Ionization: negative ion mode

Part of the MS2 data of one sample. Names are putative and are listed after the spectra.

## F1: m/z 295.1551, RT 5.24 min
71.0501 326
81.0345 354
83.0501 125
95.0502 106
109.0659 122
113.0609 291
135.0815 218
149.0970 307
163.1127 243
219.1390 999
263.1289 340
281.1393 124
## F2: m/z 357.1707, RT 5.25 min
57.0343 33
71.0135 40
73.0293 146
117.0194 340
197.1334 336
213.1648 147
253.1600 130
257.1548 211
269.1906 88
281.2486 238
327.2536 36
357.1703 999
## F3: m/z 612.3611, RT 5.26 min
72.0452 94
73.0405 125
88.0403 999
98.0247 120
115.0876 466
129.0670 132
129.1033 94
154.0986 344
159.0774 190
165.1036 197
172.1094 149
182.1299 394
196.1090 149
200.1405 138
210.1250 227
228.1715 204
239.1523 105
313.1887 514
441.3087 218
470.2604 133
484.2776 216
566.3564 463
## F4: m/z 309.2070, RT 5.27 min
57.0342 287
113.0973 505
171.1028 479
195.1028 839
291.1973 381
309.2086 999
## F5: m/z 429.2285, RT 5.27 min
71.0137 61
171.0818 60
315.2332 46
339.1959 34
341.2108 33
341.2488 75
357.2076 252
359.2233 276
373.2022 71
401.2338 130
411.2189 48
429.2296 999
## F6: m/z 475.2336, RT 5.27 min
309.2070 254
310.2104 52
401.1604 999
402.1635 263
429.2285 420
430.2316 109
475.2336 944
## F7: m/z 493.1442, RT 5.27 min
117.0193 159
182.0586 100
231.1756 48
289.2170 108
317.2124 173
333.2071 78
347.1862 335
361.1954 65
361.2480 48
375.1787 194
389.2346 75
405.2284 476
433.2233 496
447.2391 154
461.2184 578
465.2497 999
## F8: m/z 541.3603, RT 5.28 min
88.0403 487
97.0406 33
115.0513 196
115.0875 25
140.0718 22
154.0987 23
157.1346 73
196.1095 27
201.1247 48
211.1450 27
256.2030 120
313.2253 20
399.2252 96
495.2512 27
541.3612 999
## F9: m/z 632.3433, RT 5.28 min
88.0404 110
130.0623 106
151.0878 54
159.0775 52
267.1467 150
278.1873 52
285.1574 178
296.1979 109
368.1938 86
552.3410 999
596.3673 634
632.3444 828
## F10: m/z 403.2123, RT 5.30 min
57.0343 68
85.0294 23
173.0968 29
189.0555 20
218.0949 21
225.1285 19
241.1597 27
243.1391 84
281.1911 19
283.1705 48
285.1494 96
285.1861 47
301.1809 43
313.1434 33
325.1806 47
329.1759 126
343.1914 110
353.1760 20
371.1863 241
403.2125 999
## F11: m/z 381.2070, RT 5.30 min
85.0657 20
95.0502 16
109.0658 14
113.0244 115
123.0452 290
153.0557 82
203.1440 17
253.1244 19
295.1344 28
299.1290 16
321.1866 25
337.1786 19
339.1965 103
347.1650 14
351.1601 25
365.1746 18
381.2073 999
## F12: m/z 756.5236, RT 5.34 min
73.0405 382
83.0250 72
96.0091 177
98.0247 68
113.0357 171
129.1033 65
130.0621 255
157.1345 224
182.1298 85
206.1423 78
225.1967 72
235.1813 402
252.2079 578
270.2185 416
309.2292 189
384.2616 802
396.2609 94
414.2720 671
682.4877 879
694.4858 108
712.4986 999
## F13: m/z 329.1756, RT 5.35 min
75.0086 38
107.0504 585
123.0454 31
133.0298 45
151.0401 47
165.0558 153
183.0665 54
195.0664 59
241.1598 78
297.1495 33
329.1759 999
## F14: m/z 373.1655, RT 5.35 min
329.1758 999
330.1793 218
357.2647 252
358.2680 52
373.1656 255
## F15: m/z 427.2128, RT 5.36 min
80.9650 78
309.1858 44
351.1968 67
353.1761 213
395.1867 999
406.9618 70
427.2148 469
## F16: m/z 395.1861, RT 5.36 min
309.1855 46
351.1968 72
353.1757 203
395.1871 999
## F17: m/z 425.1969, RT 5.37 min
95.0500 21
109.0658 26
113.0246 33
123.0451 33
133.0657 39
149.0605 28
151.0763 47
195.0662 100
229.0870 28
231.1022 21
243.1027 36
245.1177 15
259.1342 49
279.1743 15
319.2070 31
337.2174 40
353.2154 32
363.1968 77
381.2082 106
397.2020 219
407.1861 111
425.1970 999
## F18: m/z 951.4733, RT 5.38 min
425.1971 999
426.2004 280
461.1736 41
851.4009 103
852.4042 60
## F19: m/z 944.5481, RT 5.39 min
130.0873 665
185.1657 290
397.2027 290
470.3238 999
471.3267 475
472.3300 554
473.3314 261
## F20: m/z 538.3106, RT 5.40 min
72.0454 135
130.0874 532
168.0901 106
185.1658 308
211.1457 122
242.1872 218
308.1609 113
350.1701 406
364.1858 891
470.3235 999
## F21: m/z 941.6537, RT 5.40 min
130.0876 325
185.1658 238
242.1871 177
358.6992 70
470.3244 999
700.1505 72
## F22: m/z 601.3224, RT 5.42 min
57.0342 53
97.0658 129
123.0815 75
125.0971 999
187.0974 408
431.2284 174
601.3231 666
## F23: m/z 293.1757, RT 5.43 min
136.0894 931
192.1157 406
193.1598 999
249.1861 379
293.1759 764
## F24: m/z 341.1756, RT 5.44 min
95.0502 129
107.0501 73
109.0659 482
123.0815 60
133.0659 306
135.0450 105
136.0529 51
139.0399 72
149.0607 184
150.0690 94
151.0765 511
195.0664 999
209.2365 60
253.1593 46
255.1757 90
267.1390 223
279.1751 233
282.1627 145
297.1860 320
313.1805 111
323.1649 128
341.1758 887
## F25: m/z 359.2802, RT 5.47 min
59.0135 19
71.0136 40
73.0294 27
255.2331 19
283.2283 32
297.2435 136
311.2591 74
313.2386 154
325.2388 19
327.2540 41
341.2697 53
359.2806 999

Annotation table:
F1 (295.1551): Likely formula C16H24O5 ([M-H]-, ion C16H23O5-).
Fragment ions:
- 71.0501: C4H7O-
- 81.0345: C5H5O-
- 83.0501: C5H7O-
- 95.0502: C6H7O-
- 109.0659: C7H9O-
- 113.0609: C6H9O2-
- 135.0815: C9H11O-
- 149.0970: C10H13O-
- 163.1127: C11H15O-
- 219.1390: C14H19O2-
- 263.1289: C15H19O4-
- 281.1393: C15H21O5-
F2 (357.1707): The ion is C21H25O5-.
Fragment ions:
- 57.0343: C3H5O-
- 71.0135: C3H3O2-
- 73.0293: C3H5O2-
- 117.0194: C4H5O4-
- 197.1334: C15H17-
- 213.1648: C16H21-
- 253.1600: C18H21O-
- 257.1548: C17H21O2-
- 269.1906: C19H25O-
- 357.1703: precursor
F3 (612.3611): Best ion formula, uncertain: C29H50N5O9-.
Fragment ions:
- 72.0452: C3H6NO-
- 73.0405: C2H5N2O-
- 88.0403: C3H6NO2-
- 98.0247: C4H4NO2-
- 115.0876: C5H11N2O-
- 129.0670: C5H9N2O2-
- 129.1033: C6H13N2O-
- 154.0986: C7H12N3O-
- 159.0774: C6H11N2O3-
- 165.1036: C9H13N2O-
- 172.1094: C7H14N3O2-
- 182.1299: C9H16N3O-
- 196.1090: C9H14N3O2-
- 200.1405: C9H18N3O2-
- 210.1250: C10H16N3O2-
- 228.1715: C11H22N3O2-
- 239.1523: C11H19N4O2-
- 313.1887: C14H25N4O4-
- 441.3087: C22H41N4O5-
- 484.2776: C22H38N5O7-
- 566.3564: C28H48N5O7-
F4 (309.2070): The ion is C18H29O4-. Likely class: Fatty Acyls.
Fragment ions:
- 57.0342: C3H5O-
- 113.0973: C7H13O-
- 171.1028: C9H15O3-
- 195.1028: C11H15O3-
- 291.1973: C18H27O3-
- 309.2086: precursor
F5 (429.2285): The ion is C25H33O6-.
Fragment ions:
- 71.0137: C3H3O2-
- 171.0818: C12H11O-
- 315.2332: C21H31O2-
- 339.1959: C22H27O3-
- 341.2488: C23H33O2-
- 357.2076: C22H29O4-
- 359.2233: C22H31O4-
- 373.2022: C22H29O5-
- 401.2338: C24H33O5-
- 411.2189: C25H31O5-
- 429.2296: precursor
F6 (475.2336): The ion is C26H35O8-.
Fragment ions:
- 309.2070: C18H29O4-
- 401.1604: C22H25O7-
- 429.2285: C25H33O6-
- 475.2336: precursor
F7 (493.1442): Not annotated.
F8 (541.3603): Likely formula C27H50N4O7 ([M-H]-, ion C27H49N4O7-).
Fragment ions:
- 88.0403: C3H6NO2-
- 97.0406: C4H5N2O-
- 115.0513: C4H7N2O2-
- 115.0875: C5H11N2O-
- 140.0718: C7H10NO2-
- 154.0987: C7H12N3O-
- 157.1346: C8H17N2O-
- 196.1095: C9H14N3O2-
- 201.1247: C9H17N2O3-
- 211.1450: C11H19N2O2-
- 256.2030: C13H26N3O2-
- 313.2253: C15H29N4O3-
- 399.2252: C18H31N4O6-
- 541.3612: precursor
F9 (632.3433): Likely formula C29H51N5O8 ([M+Cl]-, ion C29H51ClN5O8-).
Fragment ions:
- 88.0404: C3H6NO2-
- 130.0623: C4H8N3O2-
- 151.0878: C8H11N2O-
- 159.0775: C6H11N2O3-
- 267.1467: C12H19N4O3-
- 278.1873: C15H24N3O2-
- 285.1574: C12H21N4O4-
- 296.1979: C15H26N3O3-
- 368.1938: C16H26N5O5-
- 596.3673: C29H50N5O8-
- 632.3444: precursor
F10 (403.2123): The ion is C23H31O6-.
Fragment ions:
- 57.0343: C3H5O-
- 85.0294: C4H5O2-
- 173.0968: C12H13O-
- 189.0555: C11H9O3-
- 225.1285: C16H17O-
- 241.1597: C17H21O-
- 243.1391: C16H19O2-
- 281.1911: C20H25O-
- 283.1705: C19H23O2-
- 285.1494: C18H21O3-
- 285.1861: C19H25O2-
- 301.1809: C19H25O3-
- 325.1806: C21H25O3-
- 329.1759: C20H25O4-
- 343.1914: C21H27O4-
- 353.1760: C22H25O4-
- 371.1863: C22H27O5-
- 403.2125: precursor
F11 (381.2070): The ion is C24H29O4-.
Fragment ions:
- 85.0657: C5H9O-
- 95.0502: C6H7O-
- 109.0658: C7H9O-
- 113.0244: C5H5O3-
- 123.0452: C7H7O2-
- 153.0557: C8H9O3-
- 203.1440: C14H19O-
- 253.1244: C17H17O2-
- 295.1344: C19H19O3-
- 299.1290: C18H19O4-
- 321.1866: C22H25O2-
- 339.1965: C22H27O3-
- 347.1650: C23H23O3-
- 351.1601: C22H23O4-
- 381.2073: precursor
F12 (756.5236): The ion is C37H70N7O9-.
Fragment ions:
- 73.0405: C2H5N2O-
- 83.0250: C3H3N2O-
- 96.0091: C4H2NO2-
- 98.0247: C4H4NO2-
- 113.0357: C4H5N2O2-
- 129.1033: C6H13N2O-
- 130.0621: C4H8N3O2-
- 157.1345: C8H17N2O-
- 182.1298: C9H16N3O-
- 225.1967: C13H25N2O-
- 235.1813: C14H23N2O-
- 252.2079: C14H26N3O-
- 270.2185: C14H28N3O2-
- 384.2616: C18H34N5O4-
- 682.4877: C34H64N7O7-
- 694.4858: C35H64N7O7-
- 712.4986: C35H66N7O8-
F13 (329.1756): The ion is C20H25O4-.
Fragment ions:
- 75.0086: C2H3O3-
- 107.0504: C7H7O-
- 123.0454: C7H7O2-
- 133.0298: C8H5O2-
- 151.0401: C8H7O3-
- 165.0558: C9H9O3-
- 183.0665: C9H11O4-
- 195.0664: C10H11O4-
- 241.1598: C17H21O-
- 297.1495: C19H21O3-
- 329.1759: precursor
F14 (373.1655): Likely formula C21H26O6 ([M-H]-, ion C21H25O6-).
Fragment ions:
- 329.1758: C20H25O4-
- 373.1656: precursor
F15 (427.2128): The ion is C25H31O6-.
Fragment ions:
- 309.1858: C21H25O2-
- 351.1968: C23H27O3-
- 353.1761: C22H25O4-
- 395.1867: C24H27O5-
- 427.2148: precursor
F16 (395.1861): Likely formula C24H28O5 ([M-H]-, ion C24H27O5-).
Fragment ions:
- 309.1855: C21H25O2-
- 351.1968: C23H27O3-
- 353.1757: C22H25O4-
- 395.1871: precursor
F17 (425.1969): The ion is C25H29O6-.
Fragment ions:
- 95.0500: C6H7O-
- 109.0658: C7H9O-
- 113.0246: C5H5O3-
- 123.0451: C7H7O2-
- 133.0657: C9H9O-
- 149.0605: C9H9O2-
- 151.0763: C9H11O2-
- 195.0662: C10H11O4-
- 229.0870: C14H13O3-
- 231.1022: C14H15O3-
- 243.1027: C15H15O3-
- 245.1177: C15H17O3-
- 259.1342: C16H19O3-
- 319.2070: C23H27O-
- 337.2174: C23H29O2-
- 363.1968: C24H27O3-
- 381.2082: C24H29O4-
- 397.2020: C24H29O5-
- 407.1861: C25H27O5-
- 425.1970: precursor
F18 (951.4733): No annotation.
F19 (944.5481): Unknown.
F20 (538.3106): The ion is C25H45N3NaO8-. Another ion of the same compound would help confirm this.
Fragment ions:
- 72.0454: C3H6NO-
- 130.0874: C6H12NO2-
- 168.0901: C8H12N2O2-•
- 185.1658: C10H21N2O-
- 211.1457: C11H19N2O2-
- 242.1872: C12H24N3O2-
- 308.1609: C15H22N3O4-
- 350.1701: C15H25N3NaO5-
- 364.1858: C16H27N3NaO5-
- 470.3235: C24H44N3O6-
F21 (941.6537): The ion is C48H89N6O12-. Another ion of the same compound would help confirm this.
Fragment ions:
- 130.0876: C6H12NO2-
- 185.1658: C10H21N2O-
- 242.1871: C12H24N3O2-
- 470.3244: C24H44N3O6-
F22 (601.3224): The ion is C30H49O12-. Likely class: Glycerolipids.
Fragment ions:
- 57.0342: C3H5O-
- 97.0658: C6H9O-
- 123.0815: C8H11O-
- 125.0971: C8H13O-
- 187.0974: C9H15O4-
- 431.2284: C21H35O9-
- 601.3231: precursor
F23 (293.1757): Likely formula C17H26O4 ([M-H]-, ion C17H25O4-).
Fragment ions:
- 136.0894: C9H12O-•
- 192.1157: C12H16O2-•
- 193.1598: C13H21O-
- 249.1861: C16H25O2-
- 293.1759: precursor
F24 (341.1756): The ion is C21H25O4-.
Fragment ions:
- 95.0502: C6H7O-
- 107.0501: C7H7O-
- 109.0659: C7H9O-
- 123.0815: C8H11O-
- 133.0659: C9H9O-
- 135.0450: C8H7O2-
- 139.0399: C7H7O3-
- 149.0607: C9H9O2-
- 151.0765: C9H11O2-
- 195.0664: C10H11O4-
- 253.1593: C18H21O-
- 255.1757: C18H23O-
- 267.1390: C18H19O2-
- 279.1751: C20H23O-
- 282.1627: C19H22O2-•
- 297.1860: C20H25O2-
- 313.1805: C20H25O3-
- 323.1649: C21H23O3-
- 341.1758: precursor
F25 (359.2802): The ion is C20H39O5-.
Fragment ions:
- 59.0135: C2H3O2-
- 71.0136: C3H3O2-
- 73.0294: C3H5O2-
- 255.2331: C16H31O2-
- 283.2283: C17H31O3-
- 297.2435: C18H33O3-
- 311.2591: C19H35O3-
- 313.2386: C18H33O4-
- 325.2388: C19H33O4-
- 327.2540: C19H35O4-
- 341.2697: C20H37O4-
- 359.2806: precursor
